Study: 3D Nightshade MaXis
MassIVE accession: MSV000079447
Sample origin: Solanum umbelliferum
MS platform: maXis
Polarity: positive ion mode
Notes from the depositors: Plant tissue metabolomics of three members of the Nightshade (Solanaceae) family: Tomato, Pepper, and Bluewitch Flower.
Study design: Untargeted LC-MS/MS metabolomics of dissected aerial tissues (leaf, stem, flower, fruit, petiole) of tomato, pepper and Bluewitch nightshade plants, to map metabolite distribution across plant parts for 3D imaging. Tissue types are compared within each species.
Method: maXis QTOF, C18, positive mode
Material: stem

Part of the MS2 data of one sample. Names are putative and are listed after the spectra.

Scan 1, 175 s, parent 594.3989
strong (>30%): 255.209 [C19H27+] 435.273 [C25H39O6+] 576.389 [C33H54NO7+ loss of H2O] 577.391
medium (5-30%): 161.132 [C12H17+] 256.213 574.377 578.393 592.381 594.397 [C33H56NO8+ (precursor)]
Scan 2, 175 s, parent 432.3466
strong (>30%): 273.220 [C19H29O+] 414.336 [C27H44NO2+ loss of H2O] 415.337 430.330
medium (5-30%): 161.130 163.111 [C11H15O+] 255.210 [C19H27+] 274.222 412.320 432.345 [C27H46NO3+ (precursor)]
Scan 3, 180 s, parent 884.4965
strong (>30%): 884.499 [C45H74NO16+ (precursor)]
weak (<5%): 129.054 [C6H9O3+] 392.296 [C27H38NO+] 410.303 [C27H40NO2+] 412.320 [C27H42NO2+] 428.315 [C27H42NO3+] 848.474 [C45H70NO14+ loss of 2 H2O] 864.468 866.485 [C45H72NO15+ loss of H2O] 882.486
Scan 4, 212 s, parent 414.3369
strong (>30%): 414.337 [C27H44NO2+ (precursor)]
medium (5-30%): 161.132 [C12H17+] 253.194 [C19H25+] 271.205 [C19H27O+] 273.221 [C19H29O+] 396.325 [C27H42NO+ loss of H2O] 398.340
weak (<5%): 151.111 [C10H15O+] 255.210 [C19H27+] 272.207
Scan 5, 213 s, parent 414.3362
strong (>30%): 414.336 [C27H44NO2+ (precursor)]
medium (5-30%): 253.194 [C19H25+] 271.205 [C19H27O+] 273.218 396.325 [C27H42NO+ loss of H2O] 397.324
weak (<5%): 157.100 161.133 211.144 254.199
Scan 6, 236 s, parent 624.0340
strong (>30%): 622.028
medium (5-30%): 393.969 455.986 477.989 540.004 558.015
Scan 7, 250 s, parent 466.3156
strong (>30%): 337.252 [C24H33O+] 412.284 [C26H38NO3+ loss of 3 H2O] 413.287
medium (5-30%): 158.080 [C7H12NO3+] 199.148 [C15H19+] 213.165 [C16H21+] 227.142 [C16H19O+] 227.177 319.242 [C24H31+] 338.256
Scan 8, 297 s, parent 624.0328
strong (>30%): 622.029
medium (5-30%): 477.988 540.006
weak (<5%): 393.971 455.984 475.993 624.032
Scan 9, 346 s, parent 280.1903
strong (>30%): 224.127 [C12H18NO3+ loss of C4H8] 280.190 [C16H26NO3+ (precursor)]
medium (5-30%): 195.088 225.130
weak (<5%): 136.116 150.088 152.107 [C9H14NO+] 165.091 [C10H13O2+] 226.130
Scan 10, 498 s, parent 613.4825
strong (>30%): 335.256 [C21H35O3+] 613.481 [C39H65O5+ (precursor)]
medium (5-30%): 133.101 [C10H13+] 135.115 145.100 [C11H13+] 147.116 159.116 [C12H15+] 161.130 261.220 [C18H29O+] 595.466
Scan 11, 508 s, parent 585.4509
strong (>30%): 585.451 [C37H61O5+ (precursor)]
medium (5-30%): 109.101 [C8H13+] 133.101 [C10H13+] 135.115 [C10H15+] 145.100 [C11H13+] 149.131 231.174 [C16H23O+] 307.226 [C19H31O3+] 335.257 [C21H35O3+] 567.437 [C37H59O4+ loss of H2O]

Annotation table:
1 (594.3989): C33H56NO8+; most likely C33H55NO8 as [M+H]+. No structure assigned. Likely class: Steroids and steroid derivatives.
Chance of each structure for C33H55NO8 [M+H]+: CC1CNC2(OC3CC4C5CCC6CC(OC7OC(CO)C(O)C(O)C7O)CCC6(C)C5CCC4(C)C3C2C)C(O)C1 (in silico): 0.18; none of these: 0.82
2 (432.3466): C27H46NO3+; most likely C27H45NO3 as [M+H]+. No structure assigned. Likely class: Steroids and steroid derivatives.
Chance of each structure for C27H45NO3 [M+H]+: CC1CNC2(OC3CC4C5CCC6CC(O)CCC6(C)C5CCC4(C)C3C2C)C(O)C1: 0.18; Peimine, CC1CCC2N(C1)CC1C3CC4C(CC(O)C5CC(O)CCC54C)C3CCC1C2(C)O: 0.09; CC1CNC2C(C)C3C(CC4C5CCC6CC(O)CCC6(C)C5CCC43C)OC2(O)C1: 0.09; CC1CNC2(CC1O)OC1CC3C4CCC5CC(O)CCC5(C)C4CCC3(C)C1C2C: 0.04; none of these: 0.60
3 (884.4965): C45H74NO16+; most likely C45H73NO16 as [M+H]+. No structure assigned. Likely class: Steroids and steroid derivatives.
Chance of each structure for C45H73NO16 [M+H]+: CC1CCC2(NC1)OC1CC3C4CC=C5CC(OC6OC(CO)C(OC7OC(C)C(O)C(O)C7O)C(O)C6OC6OC(C)C(O)C(O)C6O)CCC5(C)C4CC(O)C3(C)C1C2C: 0.08; CC1CCC2(NC1)OC1CC3C4CC=C5CC(OC6OC(CO)C(O)C(O)C6OC6OC(C)C(OC7OC(C)C(O)C(O)C7O)C(O)C6O)CCC5(C)C4CC(O)C3(C)C1C2C: 0.07; CC1CCC2(NC1)OC1CC3C4CC=C5CC(OC6OC(CO)C(O)C(OC7OC(C)C(O)C(O)C7O)C6OC6OC(C)C(O)C(O)C6O)CCC5(C)C4CC(O)C3(C)C1C2C (in silico): 0.03; none of these: 0.82
4 (414.3369): Composition C27H44NO2+; not identified further.
5 (414.3362): Tentative: Solasodine (C27H43NO2, [M+H]+), C1C2=CCC3C(CCC4(C)C3CC3OC5(CCC(C)CN5)C(C)C34)C2(C)CCC1O, or a close isomer.
6 (624.0340): Unassigned.
7 (466.3156): Formula C26H43NO6, ion [M+H]+. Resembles glycocholic acid (C1(O)CC2CC(O)CCC2(C)C2CC(O)C3(C)C(C(C)CCC(=O)NCC(=O)O)CCC3C12) but not peak for peak; possibly an isomer. Compound class: Lipids and lipid-like molecules / Steroids and steroid derivatives.
8 (624.0328): No confident match or formula.
9 (280.1903): C16H26NO3+; most likely C16H25NO3 as [M+H]+. No structure assigned.
10 (613.4825): C39H65O5+; most likely C39H64O5 as [M+H]+. No structure assigned.
11 (585.4509): Ion formula probably C37H61O5+.
